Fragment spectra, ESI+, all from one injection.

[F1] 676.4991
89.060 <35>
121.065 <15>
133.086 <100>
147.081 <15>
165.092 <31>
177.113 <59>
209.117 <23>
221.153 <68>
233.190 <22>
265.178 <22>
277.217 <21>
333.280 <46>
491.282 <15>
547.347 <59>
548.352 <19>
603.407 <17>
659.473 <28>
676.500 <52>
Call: Ion C36H70NO10+, likely [M+NH4]+ of C36H66O10; structure open. Confidence 0.97. Eluted at 7.9 min.
Annotated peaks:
- 121.065: C8H9O+
- 209.117: C12H17O3+
- 233.190: C16H25O+
- 277.217: C18H29O2+
- 333.280: C22H37O2+
- 491.282: C24H43O10+
- 547.347: C28H51O10+
- 603.407: C32H59O10+ loss of C4H11N
- 659.473: C36H67O10+ loss of NH3
- 676.500: C36H70NO10+ precursor

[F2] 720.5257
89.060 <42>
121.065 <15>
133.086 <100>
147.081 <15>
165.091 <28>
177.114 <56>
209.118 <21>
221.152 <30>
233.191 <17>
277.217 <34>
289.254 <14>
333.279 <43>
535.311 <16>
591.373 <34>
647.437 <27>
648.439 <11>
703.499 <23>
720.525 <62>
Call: Ion C38H74NO11+, likely [M+NH4]+ of C38H70O11; structure open. Confidence 0.94. Eluted at 7.9 min.
Annotated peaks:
- 121.065: C8H9O+
- 209.118: C12H17O3+
- 233.191: C16H25O+
- 277.217: C18H29O2+
- 289.254: C20H33O+
- 333.279: C22H37O2+
- 535.311: C26H47O11+
- 591.373: C30H55O11+
- 647.437: C34H63O11+ loss of C4H11N
- 703.499: C38H71O11+ loss of NH3
- 720.525: C38H74NO11+ precursor

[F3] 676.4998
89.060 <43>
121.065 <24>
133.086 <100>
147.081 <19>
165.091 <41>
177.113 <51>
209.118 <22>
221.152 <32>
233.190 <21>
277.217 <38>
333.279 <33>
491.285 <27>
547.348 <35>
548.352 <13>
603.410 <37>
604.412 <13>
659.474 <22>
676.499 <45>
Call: Ion C36H70NO10+, likely [M+NH4]+ of C36H66O10; structure open. Confidence 0.97. Eluted at 7.9 min.
Annotated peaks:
- 121.065: C8H9O+
- 209.118: C12H17O3+
- 233.190: C16H25O+
- 277.217: C18H29O2+
- 333.279: C22H37O2+
- 491.285: C24H43O10+
- 547.348: C28H51O10+
- 603.410: C32H59O10+ loss of C4H11N
- 659.474: C36H67O10+ loss of NH3
- 676.499: C36H70NO10+ precursor

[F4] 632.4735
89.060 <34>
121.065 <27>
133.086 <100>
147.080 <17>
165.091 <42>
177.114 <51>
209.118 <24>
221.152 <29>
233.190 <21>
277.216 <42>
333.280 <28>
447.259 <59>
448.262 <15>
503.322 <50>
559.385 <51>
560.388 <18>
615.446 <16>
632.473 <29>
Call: Ion C34H66NO9+, likely [M+NH4]+ of C34H62O9; structure open. Confidence 0.99. Eluted at 7.9 min.
Annotated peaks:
- 121.065: C8H9O+
- 209.118: C12H17O3+
- 233.190: C16H25O+
- 277.216: C18H29O2+
- 333.280: C22H37O2+
- 447.259: C22H39O9+
- 503.322: C26H47O9+
- 559.385: C30H55O9+ loss of C4H11N
- 615.446: C34H63O9+ loss of NH3
- 632.473: C34H66NO9+ precursor

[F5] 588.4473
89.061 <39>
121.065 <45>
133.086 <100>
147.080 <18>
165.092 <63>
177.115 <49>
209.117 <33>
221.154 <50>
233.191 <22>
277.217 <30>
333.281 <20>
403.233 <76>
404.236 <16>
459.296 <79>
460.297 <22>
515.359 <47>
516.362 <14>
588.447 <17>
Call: The ion is C32H62NO8+. Likely class: Benzene and substituted derivatives. Confidence 0.92. Eluted at 7.9 min.
Annotated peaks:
- 121.065: C8H9O+
- 209.117: C12H17O3+
- 233.191: C16H25O+
- 277.217: C18H29O2+
- 403.233: C20H35O8+
- 459.296: C24H43O8+
- 515.359: C28H51O8+ loss of C4H11N
- 588.447: C32H62NO8+ precursor

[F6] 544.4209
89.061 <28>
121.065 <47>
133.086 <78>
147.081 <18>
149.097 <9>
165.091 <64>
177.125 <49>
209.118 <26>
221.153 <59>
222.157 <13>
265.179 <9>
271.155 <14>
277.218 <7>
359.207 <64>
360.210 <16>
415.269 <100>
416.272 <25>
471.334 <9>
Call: Ion C30H58NO7+, likely [M+NH4]+ of C30H54O7; structure open. Confidence 0.97. Eluted at 7.9 min.
Annotated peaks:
- 121.065: C8H9O+
- 149.097: C10H13O+
- 209.118: C12H17O3+
- 265.179: C16H25O3+
- 271.155: C14H23O5+
- 277.218: C18H29O2+
- 359.207: C18H31O7+
- 415.269: C22H39O7+
- 471.334: C26H47O7+ loss of C4H11N

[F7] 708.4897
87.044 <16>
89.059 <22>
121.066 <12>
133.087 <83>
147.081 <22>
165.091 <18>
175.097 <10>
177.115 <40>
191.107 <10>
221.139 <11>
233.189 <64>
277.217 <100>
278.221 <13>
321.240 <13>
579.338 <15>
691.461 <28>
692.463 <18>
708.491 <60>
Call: The ion is C36H70NO12+. Confidence 0.90. Eluted at 7.9 min.
Annotated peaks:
- 87.044: C4H7O2+
- 89.059: C4H9O2+
- 121.066: C8H9O+
- 191.107: C12H15O2+
- 233.189: C16H25O+
- 277.217: C18H29O2+
- 579.338: C28H51O12+
- 691.461: C36H67O12+ loss of NH3
- 692.463: C35H66NO12+ loss of CH4
- 708.491: C36H70NO12+ precursor

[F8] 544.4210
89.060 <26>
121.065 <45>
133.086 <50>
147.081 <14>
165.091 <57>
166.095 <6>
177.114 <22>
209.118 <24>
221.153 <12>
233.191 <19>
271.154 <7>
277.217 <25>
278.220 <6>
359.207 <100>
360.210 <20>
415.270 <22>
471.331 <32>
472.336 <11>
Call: Ion C30H58NO7+, likely [M+NH4]+ of C30H54O7; structure open. Confidence 0.97. Eluted at 8.0 min.
Annotated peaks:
- 121.065: C8H9O+
- 209.118: C12H17O3+
- 233.191: C16H25O+
- 271.154: C14H23O5+
- 277.217: C18H29O2+
- 359.207: C18H31O7+
- 415.270: C22H39O7+
- 471.331: C26H47O7+ loss of C4H11N

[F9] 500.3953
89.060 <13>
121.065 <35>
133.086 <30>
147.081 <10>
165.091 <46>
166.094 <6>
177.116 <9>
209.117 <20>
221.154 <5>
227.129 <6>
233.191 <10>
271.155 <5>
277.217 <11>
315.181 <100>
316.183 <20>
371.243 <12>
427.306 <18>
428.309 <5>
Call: Ion C28H54NO6+, likely [M+NH4]+ of C28H50O6; structure open. Confidence 0.99. Eluted at 8.0 min.
Annotated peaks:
- 121.065: C8H9O+
- 209.117: C12H17O3+
- 227.129: C12H19O4+
- 233.191: C16H25O+
- 271.155: C14H23O5+
- 315.181: C16H27O6+
- 371.243: C20H35O6+
- 427.306: C24H43O6+ loss of C4H11N
Possible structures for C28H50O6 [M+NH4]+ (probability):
- CC(C)(C)CC(C)(C)c1ccc(OCCOCCOCCOCCOCCOC(C)(C)C)cc1 (in silico): 0.19
- something else: 0.81

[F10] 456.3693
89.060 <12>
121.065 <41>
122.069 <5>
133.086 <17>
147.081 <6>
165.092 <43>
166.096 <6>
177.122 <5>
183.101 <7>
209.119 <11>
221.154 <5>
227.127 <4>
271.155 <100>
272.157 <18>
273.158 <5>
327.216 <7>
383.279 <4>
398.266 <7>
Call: Ion C26H50NO5+, likely [M+NH4]+ of C26H46O5; structure open. Likely class: Benzene and substituted derivatives. Confidence 0.97. Eluted at 8.0 min.
Annotated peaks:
- 121.065: C8H9O+
- 183.101: C10H15O3+
- 209.119: C12H17O3+
- 227.127: C12H19O4+
- 271.155: C14H23O5+
- 327.216: C18H31O5+
- 383.279: C22H39O5+ loss of C4H11N
Possible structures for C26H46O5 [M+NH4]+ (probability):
- CC(C)(C)CC(C)(C)c1ccc(OCCOCCOCCOCCOC(C)(C)C)cc1 (in silico): 0.13
- something else: 0.87

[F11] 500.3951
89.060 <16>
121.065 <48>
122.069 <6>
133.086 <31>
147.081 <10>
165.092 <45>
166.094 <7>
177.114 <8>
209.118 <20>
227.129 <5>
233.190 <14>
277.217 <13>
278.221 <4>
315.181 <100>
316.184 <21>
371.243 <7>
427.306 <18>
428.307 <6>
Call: Ion C28H54NO6+, likely [M+NH4]+ of C28H50O6; structure open. Likely class: Benzene and substituted derivatives. Confidence 0.99. Eluted at 8.0 min.
Annotated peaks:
- 121.065: C8H9O+
- 209.118: C12H17O3+
- 227.129: C12H19O4+
- 233.190: C16H25O+
- 315.181: C16H27O6+
- 371.243: C20H35O6+
- 427.306: C24H43O6+ loss of C4H11N
Possible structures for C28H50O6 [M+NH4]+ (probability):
- CC(C)(C)CC(C)(C)c1ccc(OCCOCCOCCOCCOCCOC(C)(C)C)cc1 (in silico): 0.19
- something else: 0.81

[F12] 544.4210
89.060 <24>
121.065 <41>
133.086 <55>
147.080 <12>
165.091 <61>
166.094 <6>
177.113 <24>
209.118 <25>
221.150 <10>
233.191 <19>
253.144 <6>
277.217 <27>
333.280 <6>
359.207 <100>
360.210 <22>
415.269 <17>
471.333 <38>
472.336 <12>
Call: Ion C30H58NO7+, likely [M+NH4]+ of C30H54O7; structure open. Confidence 0.96. Eluted at 8.0 min.
Annotated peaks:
- 121.065: C8H9O+
- 209.118: C12H17O3+
- 233.191: C16H25O+
- 253.144: C14H21O4+
- 277.217: C18H29O2+
- 359.207: C18H31O7+
- 415.269: C22H39O7+
- 471.333: C26H47O7+ loss of C4H11N

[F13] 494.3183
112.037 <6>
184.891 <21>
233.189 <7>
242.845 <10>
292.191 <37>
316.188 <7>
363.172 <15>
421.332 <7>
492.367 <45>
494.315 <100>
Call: Not annotated. Eluted at 8.8 min.

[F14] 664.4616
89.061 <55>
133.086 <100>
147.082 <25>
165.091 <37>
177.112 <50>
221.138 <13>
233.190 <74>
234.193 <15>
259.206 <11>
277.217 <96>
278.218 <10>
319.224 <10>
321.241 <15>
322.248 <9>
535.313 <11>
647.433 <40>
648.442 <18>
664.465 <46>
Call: Ion C34H66NO11+, likely [M+NH4]+ of C34H62O11; structure open. Confidence 0.93. Eluted at 8.8 min.
Annotated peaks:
- 89.061: C4H9O2+
- 233.190: C16H25O+
- 259.206: C18H27O+
- 277.217: C18H29O2+
- 321.241: C20H33O3+
- 535.313: C26H47O11+
- 647.433: C34H63O11+ loss of NH3
- 664.465: C34H66NO11+ precursor
Possible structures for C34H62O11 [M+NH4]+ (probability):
- Oxtoxynol-10, CC(C)(C)CC(C)(C)c1ccc(OCCOCCOCCOCCOCCOCCOCCOCCOCCOCCO)cc1: 0.47
- CCCCCCCCc1ccc(OCCOCCOCCOCCOCCOCCOCCOCCOCCOCCO)cc1: 0.09
- CCCCCC(C)(C)c1ccc(OCCOCCOCCOCCOCCOCCOCCOCCOCCOCCO)cc1: 0.03
- something else: 0.41

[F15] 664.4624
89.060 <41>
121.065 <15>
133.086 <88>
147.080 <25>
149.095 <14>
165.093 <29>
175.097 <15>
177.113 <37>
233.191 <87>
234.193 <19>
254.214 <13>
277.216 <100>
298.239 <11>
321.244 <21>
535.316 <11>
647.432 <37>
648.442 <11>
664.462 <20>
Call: Ion C34H66NO11+, likely [M+NH4]+ of C34H62O11; structure open. Confidence 0.93. Eluted at 8.9 min.
Annotated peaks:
- 89.060: C4H9O2+
- 121.065: C8H9O+
- 149.095: C10H13O+
- 233.191: C16H25O+
- 254.214: C15H28NO2+
- 277.216: C18H29O2+
- 298.239: C17H32NO3+
- 321.244: C20H33O3+
- 535.316: C26H47O11+
- 664.462: C34H66NO11+ precursor
Possible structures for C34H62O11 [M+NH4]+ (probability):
- Oxtoxynol-10, CC(C)(C)CC(C)(C)c1ccc(OCCOCCOCCOCCOCCOCCOCCOCCOCCOCCO)cc1: 0.47
- CCCCCCCCc1ccc(OCCOCCOCCOCCOCCOCCOCCOCCOCCOCCO)cc1: 0.09
- CCCCCC(C)(C)c1ccc(OCCOCCOCCOCCOCCOCCOCCOCCOCCOCCO)cc1: 0.03
- something else: 0.41

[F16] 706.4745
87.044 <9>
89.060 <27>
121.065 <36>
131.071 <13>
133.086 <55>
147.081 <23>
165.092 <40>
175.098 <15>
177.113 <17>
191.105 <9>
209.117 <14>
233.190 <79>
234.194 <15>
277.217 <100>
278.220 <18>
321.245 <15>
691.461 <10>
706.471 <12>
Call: Ion C36H68NO12+, likely [M+NH4]+ of C36H64O12; structure open. Confidence 0.94. Eluted at 9.0 min.
Annotated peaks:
- 87.044: C4H7O2+
- 89.060: C4H9O2+
- 121.065: C8H9O+
- 209.117: C12H17O3+
- 233.190: C16H25O+
- 277.217: C18H29O2+
- 321.245: C20H33O3+
- 706.471: C36H68NO12+ precursor
Possible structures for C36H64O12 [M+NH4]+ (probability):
- CCCCCCCCc1ccc(OCCOCCOCCOCCOCCOCCOCCOCCOCCOCCOC(C)=O)cc1: 0.20
- CC(=O)OCCOCCOCCOCCOCCOCCOCCOCCOCCOCCOc1ccc(C(C)(C)CC(C)(C)C)cc1 (in silico): 0.13
- something else: 0.67

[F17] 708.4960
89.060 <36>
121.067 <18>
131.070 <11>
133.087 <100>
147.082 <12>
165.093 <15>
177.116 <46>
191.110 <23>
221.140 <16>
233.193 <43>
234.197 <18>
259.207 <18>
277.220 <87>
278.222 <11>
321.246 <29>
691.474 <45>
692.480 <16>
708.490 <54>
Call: The ion is C36H70NO12+. Confidence 0.90. Eluted at 9.1 min.
Annotated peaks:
- 89.060: C4H9O2+
- 259.207: C18H27O+
- 708.490: C36H70NO12+ precursor

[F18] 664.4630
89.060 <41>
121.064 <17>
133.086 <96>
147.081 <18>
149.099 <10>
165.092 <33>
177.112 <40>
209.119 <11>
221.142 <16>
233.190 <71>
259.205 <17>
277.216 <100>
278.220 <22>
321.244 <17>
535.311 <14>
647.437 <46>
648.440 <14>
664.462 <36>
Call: Ion C34H66NO11+, likely [M+NH4]+ of C34H62O11; structure open. Confidence 0.94. Eluted at 9.1 min.
Annotated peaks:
- 89.060: C4H9O2+
- 121.064: C8H9O+
- 209.119: C12H17O3+
- 233.190: C16H25O+
- 259.205: C18H27O+
- 277.216: C18H29O2+
- 321.244: C20H33O3+
- 535.311: C26H47O11+
- 647.437: C34H63O11+ loss of NH3
- 664.462: C34H66NO11+ precursor
Possible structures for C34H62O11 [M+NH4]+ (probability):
- Oxtoxynol-10, CC(C)(C)CC(C)(C)c1ccc(OCCOCCOCCOCCOCCOCCOCCOCCOCCOCCO)cc1: 0.47
- CCCCCCCCc1ccc(OCCOCCOCCOCCOCCOCCOCCOCCOCCOCCO)cc1: 0.09
- CCCCCC(C)(C)c1ccc(OCCOCCOCCOCCOCCOCCOCCOCCOCCOCCO)cc1: 0.03
- something else: 0.41

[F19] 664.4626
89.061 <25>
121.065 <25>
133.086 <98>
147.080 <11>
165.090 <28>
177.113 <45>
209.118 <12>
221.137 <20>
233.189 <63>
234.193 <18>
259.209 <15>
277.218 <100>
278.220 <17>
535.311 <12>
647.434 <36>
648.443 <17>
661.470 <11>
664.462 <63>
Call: Ion C34H66NO11+, likely [M+NH4]+ of C34H62O11; structure open. Confidence 0.93. Eluted at 9.4 min.
Annotated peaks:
- 89.061: C4H9O2+
- 121.065: C8H9O+
- 209.118: C12H17O3+
- 233.189: C16H25O+
- 277.218: C18H29O2+
- 535.311: C26H47O11+
- 647.434: C34H63O11+ loss of NH3
- 664.462: C34H66NO11+ precursor
Possible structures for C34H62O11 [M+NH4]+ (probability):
- Oxtoxynol-10, CC(C)(C)CC(C)(C)c1ccc(OCCOCCOCCOCCOCCOCCOCCOCCOCCOCCO)cc1: 0.47
- CCCCCCCCc1ccc(OCCOCCOCCOCCOCCOCCOCCOCCOCCOCCO)cc1: 0.09
- CCCCCC(C)(C)c1ccc(OCCOCCOCCOCCOCCOCCOCCOCCOCCOCCO)cc1: 0.03
- something else: 0.41

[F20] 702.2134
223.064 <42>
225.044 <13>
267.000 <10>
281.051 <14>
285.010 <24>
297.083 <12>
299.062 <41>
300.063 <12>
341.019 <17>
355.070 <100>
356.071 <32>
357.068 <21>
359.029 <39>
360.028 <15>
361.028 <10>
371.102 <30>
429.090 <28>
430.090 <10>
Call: Unknown. Eluted at 9.5 min.

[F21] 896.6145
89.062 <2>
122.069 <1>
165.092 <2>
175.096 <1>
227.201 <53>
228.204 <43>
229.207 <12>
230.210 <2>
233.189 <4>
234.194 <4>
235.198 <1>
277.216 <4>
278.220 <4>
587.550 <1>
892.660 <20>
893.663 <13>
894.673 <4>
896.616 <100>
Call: Unassigned. Eluted at 9.6 min.

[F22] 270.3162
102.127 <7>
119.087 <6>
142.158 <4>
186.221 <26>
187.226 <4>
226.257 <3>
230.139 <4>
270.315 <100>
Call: The ion is C18H40N+. Confidence 1.00. Eluted at 9.7 min.
Annotated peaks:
- 102.127: C6H16N+
- 142.158: C9H20N+
- 186.221: C12H28N+ loss of C6H12
- 270.315: C18H40N+ precursor

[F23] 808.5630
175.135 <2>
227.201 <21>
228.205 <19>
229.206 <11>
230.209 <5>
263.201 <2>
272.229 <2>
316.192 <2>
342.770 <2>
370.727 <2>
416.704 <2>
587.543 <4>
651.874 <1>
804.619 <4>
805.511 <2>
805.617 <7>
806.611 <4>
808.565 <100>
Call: Not annotated. Eluted at 9.7 min.

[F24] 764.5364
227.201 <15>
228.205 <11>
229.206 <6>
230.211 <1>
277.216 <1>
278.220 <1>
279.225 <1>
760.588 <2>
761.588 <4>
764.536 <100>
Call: Not annotated. Eluted at 9.8 min.

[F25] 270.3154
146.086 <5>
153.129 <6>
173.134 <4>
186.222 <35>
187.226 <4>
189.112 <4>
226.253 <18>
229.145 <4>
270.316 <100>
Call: The ion is C18H40N+. Confidence 0.99. Eluted at 9.8 min.
Annotated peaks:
- 186.222: C12H28N+ loss of C6H12
- 226.253: C15H32N+ loss of C3H8
- 270.316: C18H40N+ precursor

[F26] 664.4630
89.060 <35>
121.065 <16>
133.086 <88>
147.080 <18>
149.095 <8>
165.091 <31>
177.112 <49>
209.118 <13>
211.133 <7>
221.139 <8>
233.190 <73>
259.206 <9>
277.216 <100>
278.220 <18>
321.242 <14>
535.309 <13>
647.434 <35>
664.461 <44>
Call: Ion C34H66NO11+, likely [M+NH4]+ of C34H62O11; structure open. Confidence 0.94. Eluted at 9.9 min.
Annotated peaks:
- 89.060: C4H9O2+
- 121.065: C8H9O+
- 149.095: C10H13O+
- 209.118: C12H17O3+
- 211.133: C12H19O3+
- 233.190: C16H25O+
- 259.206: C18H27O+
- 277.216: C18H29O2+
- 321.242: C20H33O3+
- 535.309: C26H47O11+
- 647.434: C34H63O11+ loss of NH3
- 664.461: C34H66NO11+ precursor
Possible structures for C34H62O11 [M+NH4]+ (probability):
- Oxtoxynol-10, CC(C)(C)CC(C)(C)c1ccc(OCCOCCOCCOCCOCCOCCOCCOCCOCCOCCO)cc1: 0.47
- CCCCCCCCc1ccc(OCCOCCOCCOCCOCCOCCOCCOCCOCCOCCO)cc1: 0.09
- CCCCCC(C)(C)c1ccc(OCCOCCOCCOCCOCCOCCOCCOCCOCCOCCO)cc1: 0.03
- something else: 0.41

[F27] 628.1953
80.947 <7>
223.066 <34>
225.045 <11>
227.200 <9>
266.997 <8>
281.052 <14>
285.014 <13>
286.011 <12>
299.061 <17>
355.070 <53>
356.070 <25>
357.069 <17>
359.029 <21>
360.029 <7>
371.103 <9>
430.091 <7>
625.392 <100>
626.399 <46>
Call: Unassigned. Eluted at 10.1 min.

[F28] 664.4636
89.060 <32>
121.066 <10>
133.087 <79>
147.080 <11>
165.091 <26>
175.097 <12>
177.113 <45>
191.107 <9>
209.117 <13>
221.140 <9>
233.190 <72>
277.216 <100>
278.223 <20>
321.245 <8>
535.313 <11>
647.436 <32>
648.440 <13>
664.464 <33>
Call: Ion C34H66NO11+, likely [M+NH4]+ of C34H62O11; structure open. Confidence 0.94. Eluted at 10.4 min.
Annotated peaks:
- 89.060: C4H9O2+
- 121.066: C8H9O+
- 191.107: C12H15O2+
- 209.117: C12H17O3+
- 233.190: C16H25O+
- 277.216: C18H29O2+
- 321.245: C20H33O3+
- 535.313: C26H47O11+
- 647.436: C34H63O11+ loss of NH3
- 664.464: C34H66NO11+ precursor
Possible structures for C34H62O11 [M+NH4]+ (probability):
- Oxtoxynol-10, CC(C)(C)CC(C)(C)c1ccc(OCCOCCOCCOCCOCCOCCOCCOCCOCCOCCO)cc1: 0.47
- CCCCCCCCc1ccc(OCCOCCOCCOCCOCCOCCOCCOCCOCCOCCO)cc1: 0.09
- CCCCCC(C)(C)c1ccc(OCCOCCOCCOCCOCCOCCOCCOCCOCCOCCO)cc1: 0.03
- something else: 0.41

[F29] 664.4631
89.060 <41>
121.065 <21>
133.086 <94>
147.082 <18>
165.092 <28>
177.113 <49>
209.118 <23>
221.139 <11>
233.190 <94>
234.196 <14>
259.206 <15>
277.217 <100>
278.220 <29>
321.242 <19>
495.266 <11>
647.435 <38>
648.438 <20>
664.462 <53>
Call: Ion C34H66NO11+, likely [M+NH4]+ of C34H62O11; structure open. Confidence 0.94. Eluted at 10.4 min.
Annotated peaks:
- 89.060: C4H9O2+
- 121.065: C8H9O+
- 209.118: C12H17O3+
- 233.190: C16H25O+
- 259.206: C18H27O+
- 277.217: C18H29O2+
- 321.242: C20H33O3+
- 647.435: C34H63O11+ loss of NH3
- 648.438: C33H62NO11+ loss of CH4
- 664.462: C34H66NO11+ precursor
Possible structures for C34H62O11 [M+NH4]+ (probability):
- Oxtoxynol-10, CC(C)(C)CC(C)(C)c1ccc(OCCOCCOCCOCCOCCOCCOCCOCCOCCOCCO)cc1: 0.47
- CCCCCCCCc1ccc(OCCOCCOCCOCCOCCOCCOCCOCCOCCOCCO)cc1: 0.09
- CCCCCC(C)(C)c1ccc(OCCOCCOCCOCCOCCOCCOCCOCCOCCOCCO)cc1: 0.03
- something else: 0.41

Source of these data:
Mass spectrometer: maXis
Study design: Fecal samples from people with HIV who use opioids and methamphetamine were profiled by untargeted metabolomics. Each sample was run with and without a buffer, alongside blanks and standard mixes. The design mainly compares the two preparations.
Method: C18 RP-UHPLC, Bruker maXis Impact
Run type: blank
Study: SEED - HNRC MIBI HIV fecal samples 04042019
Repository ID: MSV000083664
